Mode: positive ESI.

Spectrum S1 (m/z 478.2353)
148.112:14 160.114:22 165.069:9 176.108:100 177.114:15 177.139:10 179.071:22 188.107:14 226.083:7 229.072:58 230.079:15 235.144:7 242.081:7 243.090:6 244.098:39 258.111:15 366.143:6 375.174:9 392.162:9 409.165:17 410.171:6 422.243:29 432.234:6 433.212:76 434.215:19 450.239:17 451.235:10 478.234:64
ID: C27H32N3O5+; most likely C27H31N3O5 as [M+H]+. No structure assigned. Observed at 177 s.
Possible structures for C27H31N3O5 [M+H]+ (probability): COc1cc2c(c3c1OC(C)(C)C=C3)NC(=O)C21CC23NC(=O)C4(CCCN4C2=O)CC3C1(C)C (in silico), p=14%; CN1C(=O)C23CCC(=O)N2CC12CC1(C(=O)Nc4c1ccc1c4OC=CC(C)(C)O1)C(C)(C)C2C3, p=6%; CC1CC23CC4C(CN2C1=O)(CC1(C(=O)Nc2c1cc(O)c1c2C=CC(C)(C)O1)C4(C)C)NC3=O (in silico), p=4%; CN1C(=O)C23CCCN2C(=O)C12CC1(C(=O)Nc4c1ccc1c4OC=CC(C)(C)O1)C(C)(C)C2C3, p=4%; none of these, p=72%

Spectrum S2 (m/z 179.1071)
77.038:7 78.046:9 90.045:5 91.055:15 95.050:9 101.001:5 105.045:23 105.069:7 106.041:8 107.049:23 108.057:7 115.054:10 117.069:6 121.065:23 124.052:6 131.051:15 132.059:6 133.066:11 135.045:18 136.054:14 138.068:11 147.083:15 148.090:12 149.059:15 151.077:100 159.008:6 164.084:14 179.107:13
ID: Ion formula C11H15O2+; adduct and structure open. Observed at 213 s.
Possible structures (probability): Methyl isoeugenol, CC=Cc1ccc(OC)c(OC)c1 as [M+H]+, p=26%; 1-(3,4-dimethoxyphenyl)propan-1-ol, CCC(O)c1ccc(OC)c(OC)c1 as [M+H-H2O]+, p=11%; 1-(3,4-dimethoxyphenyl)propan-2-ol, COc1ccc(CC(C)O)cc1OC as [M+H-H2O]+, p=4%; none of these, p=59%

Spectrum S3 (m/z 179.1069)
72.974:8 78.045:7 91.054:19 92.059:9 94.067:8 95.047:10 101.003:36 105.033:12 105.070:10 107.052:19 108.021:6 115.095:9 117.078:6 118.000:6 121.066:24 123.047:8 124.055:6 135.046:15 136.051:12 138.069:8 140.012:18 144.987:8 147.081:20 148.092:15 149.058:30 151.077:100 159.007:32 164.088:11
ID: Ion formula C11H15O2+; adduct and structure open. Observed at 219 s.
Possible structures for C11H14O2 [M+H]+ (probability): Methyl eugenol, C=CCc1ccc(OC)c(OC)c1, p=46%; Methyl isoeugenol, CC=Cc1ccc(OC)c(OC)c1, p=11%; C=CCc1ccc(OC)cc1OC, p=5%; none of these, p=38%

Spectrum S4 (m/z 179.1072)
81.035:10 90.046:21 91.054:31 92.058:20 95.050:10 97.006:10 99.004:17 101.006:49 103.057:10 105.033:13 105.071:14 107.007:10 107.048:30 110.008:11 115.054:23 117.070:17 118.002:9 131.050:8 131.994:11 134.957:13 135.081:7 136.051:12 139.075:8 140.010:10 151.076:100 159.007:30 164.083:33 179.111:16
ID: Ion formula C11H15O2+; adduct and structure open. Observed at 222 s.
Possible structures for C11H14O2 [M+H]+ (probability): Methyl eugenol, C=CCc1ccc(OC)c(OC)c1, p=46%; Methyl isoeugenol, CC=Cc1ccc(OC)c(OC)c1, p=27%; none of these, p=27%

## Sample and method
MS platform: Maxis II HD Bruker q-TOF
Run type: standard
Dataset: NIH NPAC ACONN Natural Products 2179 Standards analyzed by untargeted LC-MS/MS in positive ion mode part 2
Tags: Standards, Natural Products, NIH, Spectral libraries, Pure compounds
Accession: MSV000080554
